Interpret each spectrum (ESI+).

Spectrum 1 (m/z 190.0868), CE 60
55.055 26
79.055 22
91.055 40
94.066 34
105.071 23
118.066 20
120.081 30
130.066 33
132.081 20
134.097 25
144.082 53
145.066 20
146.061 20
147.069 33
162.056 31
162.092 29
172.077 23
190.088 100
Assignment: Composition C11H12NO2+; not identified further. (p = 1.00).
Assigned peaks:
- 190.088: C11H12NO2+ precursor
- 172.077: C11H10NO+ (loss of H2O)
- 162.092: C10H12NO+ (loss of CO)
- 162.056: C9H8NO2+ (loss of C2H4)
- 147.069: C9H9NO+•
- 146.061: C9H8NO+ (loss of C2H4O)
- 145.066: C10H9O+ (loss of CH3NO)
- 144.082: C10H10N+ (loss of CH2O2)
- 134.097: C9H12N+ (loss of C2O2)
- 132.081: C9H10N+ (loss of C2H2O2)
- 130.066: C9H8N+ (loss of C2H4O2)
- 120.081: C8H10N+ (loss of C3H2O2)
- 118.066: C8H8N+ (loss of C3H4O2)
- 105.071: C8H9+ (loss of C3H3NO2)
- 94.066: C6H8N+ (loss of C5H4O2)
- 91.055: C7H7+ (loss of C4H5NO2)
- 79.055: C6H7+
- 55.055: C4H7+

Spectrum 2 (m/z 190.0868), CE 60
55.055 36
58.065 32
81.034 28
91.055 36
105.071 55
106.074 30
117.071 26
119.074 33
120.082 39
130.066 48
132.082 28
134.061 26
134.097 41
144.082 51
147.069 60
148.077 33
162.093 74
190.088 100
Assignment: Ion formula probably C11H12NO2+. (p = 0.66).
Structure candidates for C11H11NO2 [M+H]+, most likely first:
- Louisianin A, C=C=CC1=CN=C(O)C2CCC(=O)C12, p=19%
- not listed, p=81%
Assigned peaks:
- 190.088: C11H12NO2+ precursor
- 162.093: C10H12NO+ (loss of CO)
- 148.077: C9H10NO+ (loss of C2H2O)
- 147.069: C9H9NO+•
- 144.082: C10H10N+ (loss of CH2O2)
- 134.097: C9H12N+ (loss of C2O2)
- 134.061: C8H8NO+ (loss of C3H4O)
- 132.082: C9H10N+ (loss of C2H2O2)
- 130.066: C9H8N+ (loss of C2H4O2)
- 120.082: C8H10N+ (loss of C3H2O2)
- 119.074: C8H9N+•
- 117.071: C9H9+ (loss of C2H3NO2)
- 105.071: C8H9+ (loss of C3H3NO2)
- 91.055: C7H7+ (loss of C4H5NO2)
- 81.034: C5H5O+
- 58.065: C3H8N+
- 55.055: C4H7+

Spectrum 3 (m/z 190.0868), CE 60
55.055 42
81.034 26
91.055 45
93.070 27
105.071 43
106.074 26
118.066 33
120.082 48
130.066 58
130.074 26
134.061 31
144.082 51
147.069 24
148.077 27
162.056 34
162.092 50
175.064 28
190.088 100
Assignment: Composition C11H12NO2+; not identified further. (p = 0.98).
Assigned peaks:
- 190.088: C11H12NO2+ precursor
- 175.064: C10H9NO2+•
- 162.092: C10H12NO+ (loss of CO)
- 162.056: C9H8NO2+ (loss of C2H4)
- 148.077: C9H10NO+ (loss of C2H2O)
- 147.069: C9H9NO+•
- 144.082: C10H10N+ (loss of CH2O2)
- 134.061: C8H8NO+ (loss of C3H4O)
- 130.066: C9H8N+ (loss of C2H4O2)
- 120.082: C8H10N+ (loss of C3H2O2)
- 118.066: C8H8N+ (loss of C3H4O2)
- 105.071: C8H9+ (loss of C3H3NO2)
- 93.070: C7H9+ (loss of C4H3NO2)
- 91.055: C7H7+ (loss of C4H5NO2)
- 81.034: C5H5O+
- 55.055: C4H7+

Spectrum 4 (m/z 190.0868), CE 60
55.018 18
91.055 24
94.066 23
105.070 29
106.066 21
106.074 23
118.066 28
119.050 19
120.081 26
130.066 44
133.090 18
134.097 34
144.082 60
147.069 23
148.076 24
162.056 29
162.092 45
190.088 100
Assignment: C11H12NO2+; most likely C11H11NO2 as [M+H]+. No structure assigned. (p = 0.84).
Structure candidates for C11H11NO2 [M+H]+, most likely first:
- Indole-3-propionic acid, O=C(O)CCc1c[nH]c2ccccc12, p=12%
- not listed, p=88%
Assigned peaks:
- 190.088: C11H12NO2+ precursor
- 162.092: C10H12NO+ (loss of CO)
- 162.056: C9H8NO2+ (loss of C2H4)
- 148.076: C9H10NO+ (loss of C2H2O)
- 147.069: C9H9NO+•
- 144.082: C10H10N+ (loss of CH2O2)
- 134.097: C9H12N+ (loss of C2O2)
- 133.090: C9H11N+•
- 130.066: C9H8N+ (loss of C2H4O2)
- 120.081: C8H10N+ (loss of C3H2O2)
- 119.050: C8H7O+ (loss of C3H5NO)
- 118.066: C8H8N+ (loss of C3H4O2)
- 106.066: C7H8N+ (loss of C4H4O2)
- 105.070: C8H9+ (loss of C3H3NO2)
- 94.066: C6H8N+ (loss of C5H4O2)
- 91.055: C7H7+ (loss of C4H5NO2)
- 55.018: C3H3O+

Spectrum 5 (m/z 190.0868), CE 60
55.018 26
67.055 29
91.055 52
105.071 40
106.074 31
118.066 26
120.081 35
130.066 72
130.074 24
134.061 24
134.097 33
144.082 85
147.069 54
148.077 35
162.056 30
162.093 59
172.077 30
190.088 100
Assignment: Composition C11H12NO2+; not identified further. (p = 1.00).
Assigned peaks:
- 190.088: C11H12NO2+ precursor
- 172.077: C11H10NO+ (loss of H2O)
- 162.093: C10H12NO+ (loss of CO)
- 162.056: C9H8NO2+ (loss of C2H4)
- 148.077: C9H10NO+ (loss of C2H2O)
- 147.069: C9H9NO+•
- 144.082: C10H10N+ (loss of CH2O2)
- 134.097: C9H12N+ (loss of C2O2)
- 134.061: C8H8NO+ (loss of C3H4O)
- 130.066: C9H8N+ (loss of C2H4O2)
- 120.081: C8H10N+ (loss of C3H2O2)
- 118.066: C8H8N+ (loss of C3H4O2)
- 105.071: C8H9+ (loss of C3H3NO2)
- 91.055: C7H7+ (loss of C4H5NO2)
- 67.055: C5H7+
- 55.018: C3H3O+

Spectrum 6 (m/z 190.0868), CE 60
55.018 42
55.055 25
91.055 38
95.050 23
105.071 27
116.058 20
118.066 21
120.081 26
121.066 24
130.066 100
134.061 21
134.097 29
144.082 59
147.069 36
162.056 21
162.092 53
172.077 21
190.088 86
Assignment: Composition C11H12NO2+; not identified further. (p = 0.98).
Assigned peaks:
- 190.088: C11H12NO2+ precursor
- 172.077: C11H10NO+ (loss of H2O)
- 162.092: C10H12NO+ (loss of CO)
- 162.056: C9H8NO2+ (loss of C2H4)
- 147.069: C9H9NO+•
- 144.082: C10H10N+ (loss of CH2O2)
- 134.097: C9H12N+ (loss of C2O2)
- 134.061: C8H8NO+ (loss of C3H4O)
- 130.066: C9H8N+ (loss of C2H4O2)
- 121.066: C8H9O+ (loss of C3H3NO)
- 120.081: C8H10N+ (loss of C3H2O2)
- 118.066: C8H8N+ (loss of C3H4O2)
- 105.071: C8H9+ (loss of C3H3NO2)
- 95.050: C6H7O+ (loss of C5H5NO)
- 91.055: C7H7+ (loss of C4H5NO2)
- 55.055: C4H7+
- 55.018: C3H3O+

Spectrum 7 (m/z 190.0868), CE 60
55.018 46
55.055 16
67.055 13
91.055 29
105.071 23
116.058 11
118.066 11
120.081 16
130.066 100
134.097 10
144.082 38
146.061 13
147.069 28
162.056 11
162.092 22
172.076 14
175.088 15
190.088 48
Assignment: Composition C11H12NO2+; not identified further. Class: Indoles and derivatives. (p = 1.00).
Assigned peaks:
- 190.088: C11H12NO2+ precursor
- 172.076: C11H10NO+ (loss of H2O)
- 162.092: C10H12NO+ (loss of CO)
- 162.056: C9H8NO2+ (loss of C2H4)
- 147.069: C9H9NO+•
- 146.061: C9H8NO+ (loss of C2H4O)
- 144.082: C10H10N+ (loss of CH2O2)
- 134.097: C9H12N+ (loss of C2O2)
- 130.066: C9H8N+ (loss of C2H4O2)
- 120.081: C8H10N+ (loss of C3H2O2)
- 118.066: C8H8N+ (loss of C3H4O2)
- 105.071: C8H9+ (loss of C3H3NO2)
- 91.055: C7H7+ (loss of C4H5NO2)
- 67.055: C5H7+
- 55.055: C4H7+
- 55.018: C3H3O+

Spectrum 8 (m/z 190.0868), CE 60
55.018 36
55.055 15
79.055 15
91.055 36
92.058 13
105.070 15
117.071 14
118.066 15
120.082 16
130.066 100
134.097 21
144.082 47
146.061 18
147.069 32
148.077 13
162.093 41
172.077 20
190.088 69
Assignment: Composition C11H12NO2+; not identified further. (p = 1.00).
Assigned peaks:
- 190.088: C11H12NO2+ precursor
- 172.077: C11H10NO+ (loss of H2O)
- 162.093: C10H12NO+ (loss of CO)
- 148.077: C9H10NO+ (loss of C2H2O)
- 147.069: C9H9NO+•
- 146.061: C9H8NO+ (loss of C2H4O)
- 144.082: C10H10N+ (loss of CH2O2)
- 134.097: C9H12N+ (loss of C2O2)
- 130.066: C9H8N+ (loss of C2H4O2)
- 120.082: C8H10N+ (loss of C3H2O2)
- 118.066: C8H8N+ (loss of C3H4O2)
- 117.071: C9H9+ (loss of C2H3NO2)
- 105.070: C8H9+ (loss of C3H3NO2)
- 91.055: C7H7+ (loss of C4H5NO2)
- 79.055: C6H7+
- 55.055: C4H7+
- 55.018: C3H3O+

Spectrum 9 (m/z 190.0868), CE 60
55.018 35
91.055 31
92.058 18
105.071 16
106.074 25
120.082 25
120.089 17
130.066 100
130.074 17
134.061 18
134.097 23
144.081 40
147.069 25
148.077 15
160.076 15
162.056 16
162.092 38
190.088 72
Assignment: C11H12NO2+; most likely C11H11NO2 as [M+H]+. No structure assigned. (p = 1.00).
Structure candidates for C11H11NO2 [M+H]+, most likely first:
- Indole-3-propionic acid, O=C(O)CCc1c[nH]c2ccccc12, p=29%
- not listed, p=71%
Assigned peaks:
- 190.088: C11H12NO2+ precursor
- 162.092: C10H12NO+ (loss of CO)
- 162.056: C9H8NO2+ (loss of C2H4)
- 160.076: C10H10NO+ (loss of CH2O)
- 148.077: C9H10NO+ (loss of C2H2O)
- 147.069: C9H9NO+•
- 144.081: C10H10N+ (loss of CH2O2)
- 134.097: C9H12N+ (loss of C2O2)
- 134.061: C8H8NO+ (loss of C3H4O)
- 130.066: C9H8N+ (loss of C2H4O2)
- 120.082: C8H10N+ (loss of C3H2O2)
- 105.071: C8H9+ (loss of C3H3NO2)
- 91.055: C7H7+ (loss of C4H5NO2)
- 55.018: C3H3O+

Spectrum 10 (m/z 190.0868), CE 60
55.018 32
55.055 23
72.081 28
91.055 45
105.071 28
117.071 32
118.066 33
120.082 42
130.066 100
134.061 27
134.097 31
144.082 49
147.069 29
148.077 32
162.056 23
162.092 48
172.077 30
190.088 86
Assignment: Composition C11H12NO2+; not identified further. (p = 1.00).
Assigned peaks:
- 190.088: C11H12NO2+ precursor
- 172.077: C11H10NO+ (loss of H2O)
- 162.092: C10H12NO+ (loss of CO)
- 162.056: C9H8NO2+ (loss of C2H4)
- 148.077: C9H10NO+ (loss of C2H2O)
- 147.069: C9H9NO+•
- 144.082: C10H10N+ (loss of CH2O2)
- 134.097: C9H12N+ (loss of C2O2)
- 134.061: C8H8NO+ (loss of C3H4O)
- 130.066: C9H8N+ (loss of C2H4O2)
- 120.082: C8H10N+ (loss of C3H2O2)
- 118.066: C8H8N+ (loss of C3H4O2)
- 117.071: C9H9+ (loss of C2H3NO2)
- 105.071: C8H9+ (loss of C3H3NO2)
- 91.055: C7H7+ (loss of C4H5NO2)
- 55.055: C4H7+
- 55.018: C3H3O+

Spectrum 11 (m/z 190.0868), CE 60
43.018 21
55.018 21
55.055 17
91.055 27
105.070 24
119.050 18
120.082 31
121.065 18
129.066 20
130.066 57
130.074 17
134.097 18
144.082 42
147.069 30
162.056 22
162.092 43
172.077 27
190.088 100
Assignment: Composition C11H12NO2+; not identified further. (p = 0.90).
Assigned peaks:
- 190.088: C11H12NO2+ precursor
- 172.077: C11H10NO+ (loss of H2O)
- 162.092: C10H12NO+ (loss of CO)
- 162.056: C9H8NO2+ (loss of C2H4)
- 147.069: C9H9NO+•
- 144.082: C10H10N+ (loss of CH2O2)
- 134.097: C9H12N+ (loss of C2O2)
- 130.066: C9H8N+ (loss of C2H4O2)
- 121.065: C8H9O+ (loss of C3H3NO)
- 120.082: C8H10N+ (loss of C3H2O2)
- 119.050: C8H7O+ (loss of C3H5NO)
- 105.070: C8H9+ (loss of C3H3NO2)
- 91.055: C7H7+ (loss of C4H5NO2)
- 55.055: C4H7+
- 55.018: C3H3O+
- 43.018: C2H3O+

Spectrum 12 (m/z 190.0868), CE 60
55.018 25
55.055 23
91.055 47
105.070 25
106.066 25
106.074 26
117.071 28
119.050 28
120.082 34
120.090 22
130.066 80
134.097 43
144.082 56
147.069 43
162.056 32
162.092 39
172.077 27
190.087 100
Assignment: C11H12NO2+; most likely C11H11NO2 as [M+H]+. No structure assigned. (p = 0.84).
Structure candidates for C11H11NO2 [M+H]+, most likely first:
- Indole-3-propionic acid, O=C(O)CCc1c[nH]c2ccccc12, p=12%
- not listed, p=88%
Assigned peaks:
- 190.087: C11H12NO2+ precursor
- 172.077: C11H10NO+ (loss of H2O)
- 162.092: C10H12NO+ (loss of CO)
- 162.056: C9H8NO2+ (loss of C2H4)
- 147.069: C9H9NO+•
- 144.082: C10H10N+ (loss of CH2O2)
- 134.097: C9H12N+ (loss of C2O2)
- 130.066: C9H8N+ (loss of C2H4O2)
- 120.082: C8H10N+ (loss of C3H2O2)
- 119.050: C8H7O+ (loss of C3H5NO)
- 117.071: C9H9+ (loss of C2H3NO2)
- 106.066: C7H8N+ (loss of C4H4O2)
- 105.070: C8H9+ (loss of C3H3NO2)
- 91.055: C7H7+ (loss of C4H5NO2)
- 55.055: C4H7+
- 55.018: C3H3O+

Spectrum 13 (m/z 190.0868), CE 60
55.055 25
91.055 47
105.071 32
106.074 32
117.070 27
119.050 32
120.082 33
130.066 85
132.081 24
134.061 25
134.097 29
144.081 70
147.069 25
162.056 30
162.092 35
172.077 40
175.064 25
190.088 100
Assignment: C11H12NO2+; most likely C11H11NO2 as [M+H]+. No structure assigned. (p = 0.71).
Assigned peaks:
- 190.088: C11H12NO2+ precursor
- 175.064: C10H9NO2+•
- 172.077: C11H10NO+ (loss of H2O)
- 162.092: C10H12NO+ (loss of CO)
- 162.056: C9H8NO2+ (loss of C2H4)
- 147.069: C9H9NO+•
- 144.081: C10H10N+ (loss of CH2O2)
- 134.097: C9H12N+ (loss of C2O2)
- 134.061: C8H8NO+ (loss of C3H4O)
- 132.081: C9H10N+ (loss of C2H2O2)
- 130.066: C9H8N+ (loss of C2H4O2)
- 120.082: C8H10N+ (loss of C3H2O2)
- 119.050: C8H7O+ (loss of C3H5NO)
- 117.070: C9H9+ (loss of C2H3NO2)
- 105.071: C8H9+ (loss of C3H3NO2)
- 91.055: C7H7+ (loss of C4H5NO2)
- 55.055: C4H7+

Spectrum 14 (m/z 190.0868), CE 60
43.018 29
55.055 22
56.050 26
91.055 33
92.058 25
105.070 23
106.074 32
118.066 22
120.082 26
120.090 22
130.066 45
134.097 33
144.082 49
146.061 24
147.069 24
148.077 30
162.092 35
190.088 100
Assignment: Composition C11H12NO2+; not identified further. (p = 1.00).
Assigned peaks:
- 190.088: C11H12NO2+ precursor
- 162.092: C10H12NO+ (loss of CO)
- 148.077: C9H10NO+ (loss of C2H2O)
- 147.069: C9H9NO+•
- 146.061: C9H8NO+ (loss of C2H4O)
- 144.082: C10H10N+ (loss of CH2O2)
- 134.097: C9H12N+ (loss of C2O2)
- 130.066: C9H8N+ (loss of C2H4O2)
- 120.082: C8H10N+ (loss of C3H2O2)
- 118.066: C8H8N+ (loss of C3H4O2)
- 105.070: C8H9+ (loss of C3H3NO2)
- 91.055: C7H7+ (loss of C4H5NO2)
- 56.050: C3H6N+
- 55.055: C4H7+
- 43.018: C2H3O+

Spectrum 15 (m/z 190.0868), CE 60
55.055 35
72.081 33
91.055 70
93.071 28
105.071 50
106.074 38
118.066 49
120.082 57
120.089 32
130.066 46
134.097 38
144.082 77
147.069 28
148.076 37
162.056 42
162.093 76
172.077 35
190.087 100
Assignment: Composition C11H12NO2+; not identified further. (p = 0.96).
Assigned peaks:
- 190.087: C11H12NO2+ precursor
- 172.077: C11H10NO+ (loss of H2O)
- 162.093: C10H12NO+ (loss of CO)
- 162.056: C9H8NO2+ (loss of C2H4)
- 148.076: C9H10NO+ (loss of C2H2O)
- 147.069: C9H9NO+•
- 144.082: C10H10N+ (loss of CH2O2)
- 134.097: C9H12N+ (loss of C2O2)
- 130.066: C9H8N+ (loss of C2H4O2)
- 120.082: C8H10N+ (loss of C3H2O2)
- 118.066: C8H8N+ (loss of C3H4O2)
- 105.071: C8H9+ (loss of C3H3NO2)
- 93.071: C7H9+ (loss of C4H3NO2)
- 91.055: C7H7+ (loss of C4H5NO2)
- 55.055: C4H7+

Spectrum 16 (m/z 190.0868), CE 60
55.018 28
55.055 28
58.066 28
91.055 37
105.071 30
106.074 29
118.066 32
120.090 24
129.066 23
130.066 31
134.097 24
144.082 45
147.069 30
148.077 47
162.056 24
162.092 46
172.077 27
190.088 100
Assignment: Composition C11H12NO2+; not identified further. (p = 1.00).
Assigned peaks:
- 190.088: C11H12NO2+ precursor
- 172.077: C11H10NO+ (loss of H2O)
- 162.092: C10H12NO+ (loss of CO)
- 162.056: C9H8NO2+ (loss of C2H4)
- 148.077: C9H10NO+ (loss of C2H2O)
- 147.069: C9H9NO+•
- 144.082: C10H10N+ (loss of CH2O2)
- 134.097: C9H12N+ (loss of C2O2)
- 130.066: C9H8N+ (loss of C2H4O2)
- 118.066: C8H8N+ (loss of C3H4O2)
- 105.071: C8H9+ (loss of C3H3NO2)
- 91.055: C7H7+ (loss of C4H5NO2)
- 58.066: C3H8N+
- 55.055: C4H7+
- 55.018: C3H3O+

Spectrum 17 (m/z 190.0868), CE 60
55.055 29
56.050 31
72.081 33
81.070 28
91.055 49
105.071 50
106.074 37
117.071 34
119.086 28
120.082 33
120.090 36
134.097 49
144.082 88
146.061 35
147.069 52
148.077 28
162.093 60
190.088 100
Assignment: Ion formula probably C11H12NO2+. (p = 0.90).
Assigned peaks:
- 190.088: C11H12NO2+ precursor
- 162.093: C10H12NO+ (loss of CO)
- 148.077: C9H10NO+ (loss of C2H2O)
- 147.069: C9H9NO+•
- 146.061: C9H8NO+ (loss of C2H4O)
- 144.082: C10H10N+ (loss of CH2O2)
- 134.097: C9H12N+ (loss of C2O2)
- 120.082: C8H10N+ (loss of C3H2O2)
- 119.086: C9H11+ (loss of C2HNO2)
- 117.071: C9H9+ (loss of C2H3NO2)
- 105.071: C8H9+ (loss of C3H3NO2)
- 91.055: C7H7+ (loss of C4H5NO2)
- 81.070: C6H9+
- 56.050: C3H6N+
- 55.055: C4H7+

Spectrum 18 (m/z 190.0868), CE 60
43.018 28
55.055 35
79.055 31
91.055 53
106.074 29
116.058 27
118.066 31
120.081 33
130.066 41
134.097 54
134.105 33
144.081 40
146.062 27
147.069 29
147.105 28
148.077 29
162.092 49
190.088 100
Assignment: C11H12NO2+; most likely C11H11NO2 as [M+H]+. No structure assigned. (p = 0.71).
Structure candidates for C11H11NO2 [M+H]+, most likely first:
- Louisianin A, C=C=CC1=CN=C(O)C2CCC(=O)C12, p=7%
- 1-[(2E,4Z)-hepta-2,4,6-trien-2-yl]pyrrole-2,5-dione, C=CC=CC=C(C)N1C(=O)C=CC1=O, p=3%
- not listed, p=90%
Assigned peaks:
- 190.088: C11H12NO2+ precursor
- 162.092: C10H12NO+ (loss of CO)
- 148.077: C9H10NO+ (loss of C2H2O)
- 147.069: C9H9NO+•
- 146.062: C9H8NO+ (loss of C2H4O)
- 144.081: C10H10N+ (loss of CH2O2)
- 134.097: C9H12N+ (loss of C2O2)
- 130.066: C9H8N+ (loss of C2H4O2)
- 120.081: C8H10N+ (loss of C3H2O2)
- 118.066: C8H8N+ (loss of C3H4O2)
- 91.055: C7H7+ (loss of C4H5NO2)
- 79.055: C6H7+
- 55.055: C4H7+
- 43.018: C2H3O+

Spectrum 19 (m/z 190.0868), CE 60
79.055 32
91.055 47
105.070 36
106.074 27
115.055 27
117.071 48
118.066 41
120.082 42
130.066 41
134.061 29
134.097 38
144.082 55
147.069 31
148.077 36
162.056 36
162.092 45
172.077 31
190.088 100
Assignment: Composition C11H12NO2+; not identified further. (p = 0.94).
Assigned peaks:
- 190.088: C11H12NO2+ precursor
- 172.077: C11H10NO+ (loss of H2O)
- 162.092: C10H12NO+ (loss of CO)
- 162.056: C9H8NO2+ (loss of C2H4)
- 148.077: C9H10NO+ (loss of C2H2O)
- 147.069: C9H9NO+•
- 144.082: C10H10N+ (loss of CH2O2)
- 134.097: C9H12N+ (loss of C2O2)
- 134.061: C8H8NO+ (loss of C3H4O)
- 130.066: C9H8N+ (loss of C2H4O2)
- 120.082: C8H10N+ (loss of C3H2O2)
- 118.066: C8H8N+ (loss of C3H4O2)
- 117.071: C9H9+ (loss of C2H3NO2)
- 115.055: C9H7+ (loss of C2H5NO2)
- 105.070: C8H9+ (loss of C3H3NO2)
- 91.055: C7H7+ (loss of C4H5NO2)
- 79.055: C6H7+

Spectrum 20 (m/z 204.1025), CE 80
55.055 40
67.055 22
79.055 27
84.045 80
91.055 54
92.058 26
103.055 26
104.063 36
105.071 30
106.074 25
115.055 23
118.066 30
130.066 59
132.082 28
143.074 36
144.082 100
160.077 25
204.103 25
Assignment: Composition C12H14NO2+; not identified further. (p = 0.99).
Assigned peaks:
- 204.103: C12H14NO2+ precursor
- 160.077: C10H10NO+ (loss of C2H4O)
- 144.082: C10H10N+ (loss of C2H4O2)
- 143.074: C10H9N+•
- 132.082: C9H10N+ (loss of C3H4O2)
- 130.066: C9H8N+ (loss of C3H6O2)
- 118.066: C8H8N+ (loss of C4H6O2)
- 115.055: C9H7+ (loss of C3H7NO2)
- 105.071: C8H9+ (loss of C4H5NO2)
- 104.063: C8H8+•
- 103.055: C8H7+
- 91.055: C7H7+
- 84.045: C4H6NO+
- 79.055: C6H7+
- 67.055: C5H7+
- 55.055: C4H7+

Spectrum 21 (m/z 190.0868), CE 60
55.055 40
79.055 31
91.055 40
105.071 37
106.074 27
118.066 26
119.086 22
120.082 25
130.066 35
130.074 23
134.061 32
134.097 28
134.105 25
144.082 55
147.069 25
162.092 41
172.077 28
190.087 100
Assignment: Composition C11H12NO2+; not identified further. (p = 1.00).
Assigned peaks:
- 190.087: C11H12NO2+ precursor
- 172.077: C11H10NO+ (loss of H2O)
- 162.092: C10H12NO+ (loss of CO)
- 147.069: C9H9NO+•
- 144.082: C10H10N+ (loss of CH2O2)
- 134.097: C9H12N+ (loss of C2O2)
- 134.061: C8H8NO+ (loss of C3H4O)
- 130.066: C9H8N+ (loss of C2H4O2)
- 120.082: C8H10N+ (loss of C3H2O2)
- 119.086: C9H11+ (loss of C2HNO2)
- 118.066: C8H8N+ (loss of C3H4O2)
- 105.071: C8H9+ (loss of C3H3NO2)
- 91.055: C7H7+ (loss of C4H5NO2)
- 79.055: C6H7+
- 55.055: C4H7+

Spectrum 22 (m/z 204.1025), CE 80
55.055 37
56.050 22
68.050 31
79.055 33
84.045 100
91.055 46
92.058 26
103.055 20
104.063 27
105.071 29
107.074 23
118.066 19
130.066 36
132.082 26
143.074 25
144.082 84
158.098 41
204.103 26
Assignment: Composition C12H14NO2+; not identified further. (p = 0.99).
Assigned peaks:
- 204.103: C12H14NO2+ precursor
- 158.098: C11H12N+ (loss of CH2O2)
- 144.082: C10H10N+ (loss of C2H4O2)
- 143.074: C10H9N+•
- 132.082: C9H10N+ (loss of C3H4O2)
- 130.066: C9H8N+ (loss of C3H6O2)
- 118.066: C8H8N+ (loss of C4H6O2)
- 107.074: C7H9N+•
- 105.071: C8H9+ (loss of C4H5NO2)
- 104.063: C8H8+•
- 103.055: C8H7+
- 91.055: C7H7+
- 84.045: C4H6NO+
- 79.055: C6H7+
- 68.050: C4H6N+
- 56.050: C3H6N+
- 55.055: C4H7+

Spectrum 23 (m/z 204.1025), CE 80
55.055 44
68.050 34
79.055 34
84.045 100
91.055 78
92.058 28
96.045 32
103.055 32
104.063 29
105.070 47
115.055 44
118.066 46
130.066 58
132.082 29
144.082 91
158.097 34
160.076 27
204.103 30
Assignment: Composition C12H14NO2+; not identified further. (p = 0.99).
Assigned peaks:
- 204.103: C12H14NO2+ precursor
- 160.076: C10H10NO+ (loss of C2H4O)
- 158.097: C11H12N+ (loss of CH2O2)
- 144.082: C10H10N+ (loss of C2H4O2)
- 132.082: C9H10N+ (loss of C3H4O2)
- 130.066: C9H8N+ (loss of C3H6O2)
- 118.066: C8H8N+ (loss of C4H6O2)
- 115.055: C9H7+ (loss of C3H7NO2)
- 105.070: C8H9+ (loss of C4H5NO2)
- 104.063: C8H8+•
- 103.055: C8H7+
- 96.045: C5H6NO+
- 91.055: C7H7+
- 84.045: C4H6NO+
- 79.055: C6H7+
- 68.050: C4H6N+
- 55.055: C4H7+

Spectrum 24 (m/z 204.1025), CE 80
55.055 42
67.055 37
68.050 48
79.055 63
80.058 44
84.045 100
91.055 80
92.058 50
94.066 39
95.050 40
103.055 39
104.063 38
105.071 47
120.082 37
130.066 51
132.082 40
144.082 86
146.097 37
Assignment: Composition C12H14NO2+; not identified further. (p = 0.99).
Assigned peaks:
- 146.097: C10H12N+ (loss of C2H2O2)
- 144.082: C10H10N+ (loss of C2H4O2)
- 132.082: C9H10N+ (loss of C3H4O2)
- 130.066: C9H8N+ (loss of C3H6O2)
- 120.082: C8H10N+ (loss of C4H4O2)
- 105.071: C8H9+ (loss of C4H5NO2)
- 104.063: C8H8+•
- 103.055: C8H7+
- 95.050: C6H7O+
- 94.066: C6H8N+
- 91.055: C7H7+
- 84.045: C4H6NO+
- 79.055: C6H7+
- 68.050: C4H6N+
- 67.055: C5H7+
- 55.055: C4H7+

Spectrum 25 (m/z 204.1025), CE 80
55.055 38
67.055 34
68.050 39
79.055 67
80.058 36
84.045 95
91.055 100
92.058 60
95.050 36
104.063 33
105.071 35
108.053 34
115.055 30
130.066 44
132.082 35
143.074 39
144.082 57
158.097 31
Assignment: Composition C12H14NO2+; not identified further. (p = 0.99).
Assigned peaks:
- 158.097: C11H12N+ (loss of CH2O2)
- 144.082: C10H10N+ (loss of C2H4O2)
- 143.074: C10H9N+•
- 132.082: C9H10N+ (loss of C3H4O2)
- 130.066: C9H8N+ (loss of C3H6O2)
- 115.055: C9H7+ (loss of C3H7NO2)
- 105.071: C8H9+ (loss of C4H5NO2)
- 104.063: C8H8+•
- 95.050: C6H7O+
- 91.055: C7H7+
- 84.045: C4H6NO+
- 79.055: C6H7+
- 68.050: C4H6N+
- 67.055: C5H7+
- 55.055: C4H7+

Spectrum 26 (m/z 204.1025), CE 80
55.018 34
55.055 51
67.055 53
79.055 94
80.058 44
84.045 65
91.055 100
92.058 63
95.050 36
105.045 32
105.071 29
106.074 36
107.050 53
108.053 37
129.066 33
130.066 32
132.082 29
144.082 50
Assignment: Composition C12H14NO2+; not identified further. (p = 0.99).
Assigned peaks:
- 144.082: C10H10N+ (loss of C2H4O2)
- 132.082: C9H10N+ (loss of C3H4O2)
- 130.066: C9H8N+ (loss of C3H6O2)
- 107.050: C7H7O+ (loss of C5H7NO)
- 105.071: C8H9+ (loss of C4H5NO2)
- 95.050: C6H7O+
- 91.055: C7H7+
- 84.045: C4H6NO+
- 79.055: C6H7+
- 67.055: C5H7+
- 55.055: C4H7+
- 55.018: C3H3O+

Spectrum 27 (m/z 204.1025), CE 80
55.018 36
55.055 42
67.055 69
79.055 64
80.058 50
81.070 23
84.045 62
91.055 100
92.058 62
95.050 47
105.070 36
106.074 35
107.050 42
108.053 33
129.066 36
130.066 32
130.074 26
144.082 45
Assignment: Composition C12H14NO2+; not identified further. (p = 0.99).
Assigned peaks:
- 144.082: C10H10N+ (loss of C2H4O2)
- 130.066: C9H8N+ (loss of C3H6O2)
- 107.050: C7H7O+ (loss of C5H7NO)
- 105.070: C8H9+ (loss of C4H5NO2)
- 95.050: C6H7O+
- 91.055: C7H7+
- 84.045: C4H6NO+
- 81.070: C6H9+
- 79.055: C6H7+
- 67.055: C5H7+
- 55.055: C4H7+
- 55.018: C3H3O+

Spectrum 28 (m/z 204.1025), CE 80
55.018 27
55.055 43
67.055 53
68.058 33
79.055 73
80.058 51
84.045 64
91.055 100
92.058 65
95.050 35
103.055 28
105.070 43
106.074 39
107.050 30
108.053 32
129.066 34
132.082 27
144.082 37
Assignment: Composition C12H14NO2+; not identified further. (p = 0.99).
Assigned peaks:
- 144.082: C10H10N+ (loss of C2H4O2)
- 132.082: C9H10N+ (loss of C3H4O2)
- 107.050: C7H7O+ (loss of C5H7NO)
- 105.070: C8H9+ (loss of C4H5NO2)
- 103.055: C8H7+
- 95.050: C6H7O+
- 91.055: C7H7+
- 84.045: C4H6NO+
- 79.055: C6H7+
- 67.055: C5H7+
- 55.055: C4H7+
- 55.018: C3H3O+

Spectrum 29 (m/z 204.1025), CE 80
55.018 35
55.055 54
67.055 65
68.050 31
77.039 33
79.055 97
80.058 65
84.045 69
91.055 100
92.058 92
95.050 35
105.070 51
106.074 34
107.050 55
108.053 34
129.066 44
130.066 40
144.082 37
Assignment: Composition C12H14NO2+; not identified further. (p = 0.99).
Assigned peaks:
- 144.082: C10H10N+ (loss of C2H4O2)
- 130.066: C9H8N+ (loss of C3H6O2)
- 107.050: C7H7O+ (loss of C5H7NO)
- 105.070: C8H9+ (loss of C4H5NO2)
- 95.050: C6H7O+
- 91.055: C7H7+
- 84.045: C4H6NO+
- 79.055: C6H7+
- 77.039: C6H5+
- 68.050: C4H6N+
- 67.055: C5H7+
- 55.055: C4H7+
- 55.018: C3H3O+

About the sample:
Mass spectrometer: Thermo Orbitrap Exploris 480
Preparation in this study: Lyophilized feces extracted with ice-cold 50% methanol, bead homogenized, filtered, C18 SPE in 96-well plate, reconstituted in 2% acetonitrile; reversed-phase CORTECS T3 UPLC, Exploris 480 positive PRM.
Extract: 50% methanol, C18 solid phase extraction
Clinical group: healthy control
Material: feces
This injection: condition: Control; sample source: Fecal sample
Dataset: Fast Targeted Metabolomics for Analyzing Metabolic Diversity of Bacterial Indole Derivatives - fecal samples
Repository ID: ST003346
